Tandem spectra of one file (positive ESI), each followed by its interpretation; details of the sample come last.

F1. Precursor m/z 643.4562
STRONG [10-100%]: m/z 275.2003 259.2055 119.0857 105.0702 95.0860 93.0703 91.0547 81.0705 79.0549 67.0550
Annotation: Ion formula C39H63O7+; adduct and structure open. Estimated probability 0.97. Energy setting: 27.5.
Fragment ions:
m/z 275.2003 C18H27O2+
m/z 259.2055 C18H27O+
m/z 119.0857 C9H11+
m/z 105.0702 C8H9+
m/z 95.0860 C7H11+
m/z 93.0703 C7H9+
m/z 91.0547 C7H7+
m/z 81.0705 C6H9+
m/z 79.0549 C6H7+
m/z 67.0550 C5H7+

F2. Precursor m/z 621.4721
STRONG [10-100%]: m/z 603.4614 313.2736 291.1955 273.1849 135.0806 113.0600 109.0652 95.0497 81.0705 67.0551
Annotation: Ion formula C37H65O7+; adduct and structure open. Estimated probability 0.93. Energy setting: 27.5.
Fragment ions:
m/z 603.4614 C37H63O6+
m/z 313.2736 C19H37O3+
m/z 291.1955 C18H27O3+
m/z 273.1849 C18H25O2+
m/z 135.0806 C9H11O+
m/z 113.0600 C6H9O2+
m/z 109.0652 C7H9O+
m/z 95.0497 C6H7O+
m/z 81.0705 C6H9+
m/z 67.0551 C5H7+

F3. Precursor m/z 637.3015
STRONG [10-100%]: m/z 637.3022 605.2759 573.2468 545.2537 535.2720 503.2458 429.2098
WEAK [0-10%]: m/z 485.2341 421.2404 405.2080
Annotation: Ion C37H41N4O6+, likely [M+H]+ of C37H40N4O6; structure open. Estimated probability 0.97. Energy setting: 27.5.
Possible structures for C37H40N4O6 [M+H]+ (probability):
C=Cc1c(C)c2cc3[nH]c(cc4nc(c(CC(=O)OC)c5nc(cc1[nH]2)C(C)=C5C(=O)OC)C(CCC(=O)OC)C4C)c(C)c3C=C 23%
something else 77%
Fragment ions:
m/z 637.3022 precursor
m/z 605.2759 C36H37N4O5+
m/z 545.2537 C31H35N3O6+•
m/z 535.2720 C33H35N4O3+
m/z 429.2098 C31H27NO+•
m/z 421.2404 C30H31NO+•
m/z 405.2080 C27H25N4+

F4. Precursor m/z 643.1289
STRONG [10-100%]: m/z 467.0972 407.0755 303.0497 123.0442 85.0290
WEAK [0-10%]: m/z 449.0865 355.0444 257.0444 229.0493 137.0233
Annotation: Ion C30H27O16+, likely [M+H]+ of C30H26O16; structure open. Estimated probability 0.96. Energy setting: 27.5.
Fragment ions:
m/z 467.0972 C24H19O10+
m/z 449.0865 C24H17O9+
m/z 407.0755 C22H15O8+
m/z 355.0444 C18H11O8+
m/z 303.0497 C15H11O7+
m/z 257.0444 C14H9O5+
m/z 229.0493 C13H9O4+
m/z 137.0233 C7H5O3+
m/z 123.0442 C7H7O2+
m/z 85.0290 C4H5O2+

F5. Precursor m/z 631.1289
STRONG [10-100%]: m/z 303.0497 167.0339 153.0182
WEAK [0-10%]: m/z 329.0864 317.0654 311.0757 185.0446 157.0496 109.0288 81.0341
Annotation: Ion formula probably C29H27O16+. Estimated probability 0.86. Energy setting: 27.5.
Fragment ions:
m/z 317.0654 C16H13O7+
m/z 303.0497 C15H11O7+
m/z 167.0339 C8H7O4+
m/z 157.0496 C7H9O4+
m/z 153.0182 C7H5O4+

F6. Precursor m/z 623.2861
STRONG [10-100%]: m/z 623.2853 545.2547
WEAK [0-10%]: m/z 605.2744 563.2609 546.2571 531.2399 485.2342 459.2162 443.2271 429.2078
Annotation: Ion C36H39N4O6+, likely [M+H]+ of C36H38N4O6; structure open. Estimated probability 0.93. Energy setting: 27.5.
Possible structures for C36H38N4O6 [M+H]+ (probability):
C=Cc1c(C)c2cc3nc(cc4nc(cc5[nH]c(cc1[nH]2)c(C)c5CCC(=O)O)C(CCC(=O)O)=C4C)C(C)=C3C(C)OC(C)=O 10%
C=Cc1c(C)c2cc3nc(cc4nc(cc5[nH]c(cc1[nH]2)c(C)c5C(C)OC(C)=O)C(C)=C4CCC(=O)O)C(CCC(=O)O)=C3C 5%
something else 85%
Fragment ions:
m/z 623.2853 precursor
m/z 545.2547 C34H33N4O3+
m/z 531.2399 C33H31N4O3+
m/z 459.2162 C29H31O5+
m/z 429.2078 C29H25N4+

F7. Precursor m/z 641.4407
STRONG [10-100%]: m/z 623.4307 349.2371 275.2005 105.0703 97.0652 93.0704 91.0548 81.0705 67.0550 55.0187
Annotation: Ion formula probably C39H61O7+. Estimated probability 0.72. Energy setting: 27.5.
Possible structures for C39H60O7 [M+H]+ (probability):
CCC=CCC1C(=O)C=CC1CCCCCCCC(=O)OCC(CO)OC(=O)CCCCCCCC1C=CC(=O)C1CC=CCC (in silico) 13%
CCC=CCC1C(=O)C=CC1CCCCCCCC(=O)OCC(O)COC(=O)CCCCCCCC1C=CC(=O)C1CC=CCC (in silico) 4%
something else 83%
Fragment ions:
m/z 623.4307 C39H59O6+
m/z 349.2371 C21H33O4+
m/z 275.2005 C18H27O2+
m/z 105.0703 C8H9+
m/z 97.0652 C6H9O+
m/z 93.0704 C7H9+
m/z 91.0548 C7H7+
m/z 81.0705 C6H9+
m/z 67.0550 C5H7+
m/z 55.0187 C3H3O+

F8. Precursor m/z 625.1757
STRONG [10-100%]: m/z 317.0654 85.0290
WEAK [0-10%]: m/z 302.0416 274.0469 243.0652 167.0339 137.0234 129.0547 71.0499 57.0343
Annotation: [M+H]+ of isorhamnetin-3-O-rutinoside (C28H32O16); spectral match. COc1cc(-c2oc3cc(O)cc(O)c3c(=O)c2OC2OC(COC3OC(C)C(O)C(O)C3O)C(O)C(O)C2O)ccc1O The isomer Isorhamnetin 3-O-neohesperidoside (COc1cc(-c2oc3cc(O)cc(O)c3c(=O)c2OC2OC(CO)C(O)C(O)C2OC2OC(C)C(O)C(O)C2O)ccc1O) fits about as well. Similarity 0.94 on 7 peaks. Energy setting: 27.5.
Fragment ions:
m/z 317.0654 C16H13O7+
m/z 129.0547 C6H9O3+
m/z 85.0290 C4H5O2+
m/z 71.0499 C4H7O+
m/z 57.0343 C3H5O+

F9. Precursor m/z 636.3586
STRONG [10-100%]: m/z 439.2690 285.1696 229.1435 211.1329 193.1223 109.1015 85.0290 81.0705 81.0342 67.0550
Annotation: Ion C30H54NO13+, likely [M+NH4]+ of C30H50O13; structure open. Estimated probability 0.99. Energy setting: 27.5.
Fragment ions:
m/z 439.2690 C24H39O7+
m/z 285.1696 C15H25O5+
m/z 229.1435 C12H21O4+
m/z 211.1329 C12H19O3+
m/z 193.1223 C12H17O2+
m/z 109.1015 C8H13+
m/z 85.0290 C4H5O2+
m/z 81.0705 C6H9+
m/z 81.0342 C5H5O+
m/z 67.0550 C5H7+

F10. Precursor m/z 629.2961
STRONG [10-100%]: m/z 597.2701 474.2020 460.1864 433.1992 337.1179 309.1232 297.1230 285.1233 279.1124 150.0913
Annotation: Ion C35H41N4O7+, likely [M+H]+ of C35H40N4O7; structure open. Class: Tetrapyrroles and derivatives. Estimated probability 0.99. Energy setting: 27.5.
Possible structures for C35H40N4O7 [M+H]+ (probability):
C=CC1=C(C)C(Cc2[nH]c(C3c4[nH]c(Cc5[nH]c(C=O)c(C)c5CC)c(C)c4C(=O)C3C(=O)OC)c(CCC(=O)O)c2C)NC1=O (in silico) 17%
something else 83%
Fragment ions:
m/z 597.2701 C34H37N4O6+
m/z 474.2020 C27H28N3O5+
m/z 460.1864 C26H26N3O5+
m/z 433.1992 C25H27N3O4+•
m/z 337.1179 C19H17N2O4+
m/z 309.1232 C18H17N2O3+
m/z 297.1230 C17H17N2O3+
m/z 285.1233 C16H17N2O3+
m/z 279.1124 C17H15N2O2+
m/z 150.0913 C9H12NO+

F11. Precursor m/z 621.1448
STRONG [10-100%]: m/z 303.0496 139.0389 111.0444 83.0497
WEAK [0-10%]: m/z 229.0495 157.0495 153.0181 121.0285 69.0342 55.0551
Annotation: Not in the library, but it fragments like Quercetin 3-O-malonylglucoside (O=C(O)CC(=O)OCC1OC(Oc2c(-c3ccc(O)c(O)c3)oc3cc(O)cc(O)c3c2=O)C(O)C(O)C1O) offset by +70.0419 = +C4H6O. Likely C28H28O16, observed as [M+H]+. Treat the relationship as a lead only. Energy setting: 27.5.
Fragment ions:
m/z 303.0496 C15H11O7+
m/z 229.0495 C13H9O4+
m/z 157.0495 C7H9O4+
m/z 153.0181 C7H5O4+
m/z 139.0389 C7H7O3+
m/z 121.0285 C7H5O2+
m/z 69.0342 C4H5O+

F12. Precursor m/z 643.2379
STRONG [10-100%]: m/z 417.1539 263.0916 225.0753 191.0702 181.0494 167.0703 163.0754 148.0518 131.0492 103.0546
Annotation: Tentative: HDPP-syringaresinol (C33H38O13, [M+H]+), COc1cc(C(=O)C(CO)Oc2c(OC)cc(C3OCC4C(c5cc(OC)c(O)c(OC)c5)OCC34)cc2OC)cc(OC)c1O, or a close isomer. Energy setting: 27.5.
Fragment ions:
m/z 417.1539 C22H25O8+
m/z 263.0916 C14H15O5+
m/z 225.0753 C11H13O5+
m/z 191.0702 C11H11O3+
m/z 181.0494 C9H9O4+
m/z 167.0703 C9H11O3+
m/z 163.0754 C10H11O2+
m/z 148.0518 C9H8O2+•
m/z 131.0492 C9H7O+
m/z 103.0546 C8H7+

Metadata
Study organism: Carya illinoinensis
Mass spectrometer: Q Exactive
Title: Reference metabolome of Carya illinoinensis, several tissues, redundant spectra removed
